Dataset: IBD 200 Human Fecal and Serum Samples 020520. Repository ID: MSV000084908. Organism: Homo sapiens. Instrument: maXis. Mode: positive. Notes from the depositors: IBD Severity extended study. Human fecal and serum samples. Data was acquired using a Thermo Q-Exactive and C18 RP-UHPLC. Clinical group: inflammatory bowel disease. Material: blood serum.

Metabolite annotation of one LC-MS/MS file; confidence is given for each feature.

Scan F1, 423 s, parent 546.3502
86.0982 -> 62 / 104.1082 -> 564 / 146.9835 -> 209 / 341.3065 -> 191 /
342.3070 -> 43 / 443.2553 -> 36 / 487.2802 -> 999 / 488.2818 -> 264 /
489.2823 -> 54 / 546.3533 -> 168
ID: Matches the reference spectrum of LPC 18:0: C26H54NO7P, ion [M+Na]+. The spectrum gives chain length, not branching or attachment site.
Annotated peaks: 86.0982 C5H12N+; 104.1082 C5H14NO+; 146.9835 C2H5NaO4P+; 341.3065 C21H41O3+; 546.3533 precursor

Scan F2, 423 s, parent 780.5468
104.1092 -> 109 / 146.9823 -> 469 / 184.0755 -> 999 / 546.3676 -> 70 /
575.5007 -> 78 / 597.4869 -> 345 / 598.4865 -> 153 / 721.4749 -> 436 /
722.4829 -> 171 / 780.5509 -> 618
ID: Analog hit: PC 36:1 | [M+Na]+ | delta -30.0470 | -C2H6. That gives C42H80NO8P ([M+Na]+). The scaffold is a hypothesis.
Annotated peaks: 146.9823 C2H5NaO4P+; 722.4829 C38H70NNaO8P+ (loss of C4H10); 780.5509 precursor

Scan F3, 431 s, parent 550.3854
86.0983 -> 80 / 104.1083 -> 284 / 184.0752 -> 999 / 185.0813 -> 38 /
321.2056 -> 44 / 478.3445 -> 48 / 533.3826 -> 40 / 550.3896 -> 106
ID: Fragments are those of a lysophosphatidylcholine. Mass fits LPC 20:1, C28H56NO7P, as [M+H]+.
Annotated peaks: 104.1083 C5H14NO+; 550.3896 precursor

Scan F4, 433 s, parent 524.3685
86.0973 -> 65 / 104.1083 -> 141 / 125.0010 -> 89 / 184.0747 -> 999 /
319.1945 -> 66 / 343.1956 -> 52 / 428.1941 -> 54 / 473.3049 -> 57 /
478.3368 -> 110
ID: [M+H]+ of LPC 18:0, C26H54NO7P (rule-based lipid annotation). The spectrum gives chain length, not branching or attachment site.
Annotated peaks: 86.0973 C5H12N+; 104.1083 C5H14NO+; 125.0010 C2H6O4P+

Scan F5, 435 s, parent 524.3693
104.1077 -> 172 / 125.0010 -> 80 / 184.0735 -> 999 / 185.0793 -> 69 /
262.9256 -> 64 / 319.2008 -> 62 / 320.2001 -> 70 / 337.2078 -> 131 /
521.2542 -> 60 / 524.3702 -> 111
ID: LPC 18:0, C26H54NO7P, [M+H]+; lysophosphatidylcholine by its class-specific fragments.
Annotated peaks: 104.1077 C5H14NO+; 125.0010 C2H6O4P+; 320.2001 C15H31NO4P+; 524.3702 precursor

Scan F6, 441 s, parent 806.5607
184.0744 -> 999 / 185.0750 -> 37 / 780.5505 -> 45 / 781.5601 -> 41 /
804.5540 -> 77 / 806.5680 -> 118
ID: C46H81NO8P+; most likely C46H80NO8P as [M+H]+. No structure assigned.

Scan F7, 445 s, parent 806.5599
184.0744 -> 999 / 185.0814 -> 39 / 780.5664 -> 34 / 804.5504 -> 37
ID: C46H81NO8P+; most likely C46H80NO8P as [M+H]+. No structure assigned. Likely class: Glycerophospholipids.

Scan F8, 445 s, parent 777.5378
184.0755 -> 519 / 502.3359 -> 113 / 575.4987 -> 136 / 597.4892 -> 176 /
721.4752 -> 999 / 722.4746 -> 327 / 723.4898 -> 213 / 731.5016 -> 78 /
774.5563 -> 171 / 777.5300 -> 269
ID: No annotation.

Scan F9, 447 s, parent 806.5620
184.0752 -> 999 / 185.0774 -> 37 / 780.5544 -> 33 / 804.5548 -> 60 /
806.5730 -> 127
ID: C46H81NO8P+; most likely C46H80NO8P as [M+H]+. No structure assigned. Likely class: Glycerophospholipids.

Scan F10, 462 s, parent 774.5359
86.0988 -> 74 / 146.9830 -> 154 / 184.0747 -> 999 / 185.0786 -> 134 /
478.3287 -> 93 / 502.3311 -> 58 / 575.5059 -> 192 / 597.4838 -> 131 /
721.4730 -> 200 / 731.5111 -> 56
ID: The ion is C45H77NO7P+.
Annotated peaks: 502.3311 C26H49NO6P+; 575.5059 C37H67O4+; 731.5111 C43H72O7P+ (loss of C2H5N)

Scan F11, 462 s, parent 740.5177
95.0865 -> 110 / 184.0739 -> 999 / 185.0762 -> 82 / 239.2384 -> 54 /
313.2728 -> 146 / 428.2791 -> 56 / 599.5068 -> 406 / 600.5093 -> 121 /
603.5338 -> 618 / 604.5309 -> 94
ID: The ion is C41H75NO8P+.
Annotated peaks: 95.0865 C7H11+; 239.2384 C16H31O+; 428.2791 C19H43NO7P+; 599.5068 C39H67O4+

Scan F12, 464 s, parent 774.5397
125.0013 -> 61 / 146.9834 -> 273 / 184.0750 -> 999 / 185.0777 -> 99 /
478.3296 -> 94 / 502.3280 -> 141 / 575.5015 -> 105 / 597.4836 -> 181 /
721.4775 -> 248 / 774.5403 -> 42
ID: The ion is C45H77NO7P+. Likely class: Glycerophospholipids.
Annotated peaks: 125.0013 C2H6O4P+; 502.3280 C30H47O4P+•

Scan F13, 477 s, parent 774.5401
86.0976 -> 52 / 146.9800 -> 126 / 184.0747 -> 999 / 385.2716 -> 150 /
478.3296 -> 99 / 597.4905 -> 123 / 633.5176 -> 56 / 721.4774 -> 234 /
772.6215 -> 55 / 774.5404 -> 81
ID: The ion is C45H77NO7P+.
Annotated peaks: 86.0976 C5H12N+

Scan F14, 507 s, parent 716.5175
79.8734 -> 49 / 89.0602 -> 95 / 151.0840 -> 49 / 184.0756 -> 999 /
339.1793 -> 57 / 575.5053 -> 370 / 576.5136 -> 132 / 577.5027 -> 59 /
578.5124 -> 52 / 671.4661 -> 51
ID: The ion is C39H75NO8P+.
Annotated peaks: 575.5053 C37H67O4+; 576.5136 C33H71NO4P+; 577.5027 C33H70O5P+

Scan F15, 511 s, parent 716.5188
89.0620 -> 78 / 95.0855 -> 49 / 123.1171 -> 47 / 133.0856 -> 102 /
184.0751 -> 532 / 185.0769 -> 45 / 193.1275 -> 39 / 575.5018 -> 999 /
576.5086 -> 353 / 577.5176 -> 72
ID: The ion is C39H75NO8P+. Likely class: Glycerophospholipids.
Annotated peaks: 95.0855 C7H11+; 123.1171 C9H15+

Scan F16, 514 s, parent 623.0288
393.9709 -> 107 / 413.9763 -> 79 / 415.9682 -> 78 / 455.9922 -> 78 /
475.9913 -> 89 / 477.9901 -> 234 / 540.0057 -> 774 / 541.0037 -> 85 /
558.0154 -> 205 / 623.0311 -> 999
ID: Unassigned.

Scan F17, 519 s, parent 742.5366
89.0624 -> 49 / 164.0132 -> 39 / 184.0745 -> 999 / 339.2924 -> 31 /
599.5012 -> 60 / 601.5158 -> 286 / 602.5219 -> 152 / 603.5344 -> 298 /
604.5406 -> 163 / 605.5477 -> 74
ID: The ion is C41H77NO8P+.
Annotated peaks: 602.5219 C38H68NO4+

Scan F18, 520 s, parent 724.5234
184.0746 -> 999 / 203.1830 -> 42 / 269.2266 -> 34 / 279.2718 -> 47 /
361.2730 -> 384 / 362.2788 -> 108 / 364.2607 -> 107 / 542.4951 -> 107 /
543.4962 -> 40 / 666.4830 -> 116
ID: The ion is C41H75NO7P+. Likely class: Glycerophospholipids.
Annotated peaks: 279.2718 C19H35O+

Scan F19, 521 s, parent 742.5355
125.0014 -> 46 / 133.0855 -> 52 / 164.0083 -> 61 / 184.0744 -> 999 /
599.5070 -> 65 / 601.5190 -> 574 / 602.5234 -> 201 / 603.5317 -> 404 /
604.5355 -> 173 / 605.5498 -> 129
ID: The ion is C41H77NO8P+.
Annotated peaks: 125.0014 C2H6O4P+; 599.5070 C39H67O4+

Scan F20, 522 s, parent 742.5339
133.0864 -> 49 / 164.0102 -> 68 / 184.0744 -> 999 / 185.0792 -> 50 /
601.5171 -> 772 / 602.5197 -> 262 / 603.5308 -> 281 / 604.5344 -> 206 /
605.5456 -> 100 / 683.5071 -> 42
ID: The ion is C41H77NO8P+. Likely class: Glycerophospholipids.
Annotated peaks: 604.5344 C38H70NO4+; 683.5071 C39H72O7P+ (loss of C2H5NO)

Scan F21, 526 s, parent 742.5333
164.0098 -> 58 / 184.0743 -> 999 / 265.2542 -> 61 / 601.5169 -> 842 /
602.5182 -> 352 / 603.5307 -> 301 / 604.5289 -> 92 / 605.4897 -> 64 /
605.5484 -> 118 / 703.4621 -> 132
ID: The ion is C41H77NO8P+. Likely class: Glycerophospholipids.
Annotated peaks: 265.2542 C18H33O+

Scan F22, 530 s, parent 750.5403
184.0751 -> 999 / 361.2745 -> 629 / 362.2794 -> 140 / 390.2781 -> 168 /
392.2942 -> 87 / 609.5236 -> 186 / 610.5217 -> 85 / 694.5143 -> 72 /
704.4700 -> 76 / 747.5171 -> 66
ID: The ion is C43H77NO7P+. Likely class: Glycerophospholipids.
Annotated peaks: 390.2781 C20H41NO4P+; 392.2942 C20H43NO4P+

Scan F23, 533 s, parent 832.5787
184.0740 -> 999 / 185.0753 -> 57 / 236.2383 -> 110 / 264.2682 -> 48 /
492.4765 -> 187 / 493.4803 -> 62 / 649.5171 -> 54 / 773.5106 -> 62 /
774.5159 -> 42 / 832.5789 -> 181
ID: C48H83NO8P+; most likely C48H82NO8P as [M+H]+. No structure assigned.
Annotated peaks: 236.2383 C16H30N+; 774.5159 C44H73NO8P+ (loss of C4H10)

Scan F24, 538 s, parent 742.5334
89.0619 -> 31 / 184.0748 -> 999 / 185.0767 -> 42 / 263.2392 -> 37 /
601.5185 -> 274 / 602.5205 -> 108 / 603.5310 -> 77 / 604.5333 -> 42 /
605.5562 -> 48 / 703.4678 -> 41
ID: The ion is C41H77NO8P+.
Annotated peaks: 604.5333 C38H70NO4+; 605.5562 C39H73O4+

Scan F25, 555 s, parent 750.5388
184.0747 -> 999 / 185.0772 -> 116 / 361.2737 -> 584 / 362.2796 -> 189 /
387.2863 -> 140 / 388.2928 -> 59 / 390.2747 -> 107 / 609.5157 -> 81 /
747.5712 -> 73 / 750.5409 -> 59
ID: The ion is C43H77NO7P+.

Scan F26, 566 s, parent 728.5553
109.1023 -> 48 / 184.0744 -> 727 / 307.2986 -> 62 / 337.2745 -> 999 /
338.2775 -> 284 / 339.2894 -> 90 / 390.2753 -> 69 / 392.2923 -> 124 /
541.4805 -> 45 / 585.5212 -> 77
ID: The ion is C41H79NO7P+.
Annotated peaks: 109.1023 C8H13+; 337.2745 C21H37O3+; 541.4805 C33H66O3P+

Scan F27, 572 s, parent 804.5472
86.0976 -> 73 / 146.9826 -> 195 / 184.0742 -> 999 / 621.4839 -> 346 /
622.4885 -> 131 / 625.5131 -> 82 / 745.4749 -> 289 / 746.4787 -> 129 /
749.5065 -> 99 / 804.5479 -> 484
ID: The ion is C44H80NNaO8P+.
Annotated peaks: 86.0976 C5H12N+; 146.9826 C2H5NaO4P+

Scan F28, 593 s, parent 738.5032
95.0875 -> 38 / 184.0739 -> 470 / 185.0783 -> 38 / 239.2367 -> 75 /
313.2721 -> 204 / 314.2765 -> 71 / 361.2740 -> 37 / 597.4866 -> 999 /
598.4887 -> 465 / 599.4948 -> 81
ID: The ion is C41H73NO8P+.

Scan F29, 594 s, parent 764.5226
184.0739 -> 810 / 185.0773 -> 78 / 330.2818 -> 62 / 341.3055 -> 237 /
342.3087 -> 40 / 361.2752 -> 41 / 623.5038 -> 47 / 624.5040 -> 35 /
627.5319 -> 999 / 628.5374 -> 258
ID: The ion is C43H75NO8P+.
Annotated peaks: 330.2818 C22H36NO+; 361.2752 C23H37O3+

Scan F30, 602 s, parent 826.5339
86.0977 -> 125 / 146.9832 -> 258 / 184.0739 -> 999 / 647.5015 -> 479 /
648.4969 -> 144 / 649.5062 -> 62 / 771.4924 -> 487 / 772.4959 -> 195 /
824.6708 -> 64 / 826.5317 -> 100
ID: The ion is C46H78NNaO8P+. This ion alone may not settle the call.
Annotated peaks: 86.0977 C5H12N+; 146.9832 C2H5NaO4P+; 771.4924 C42H71NNaO8P+•
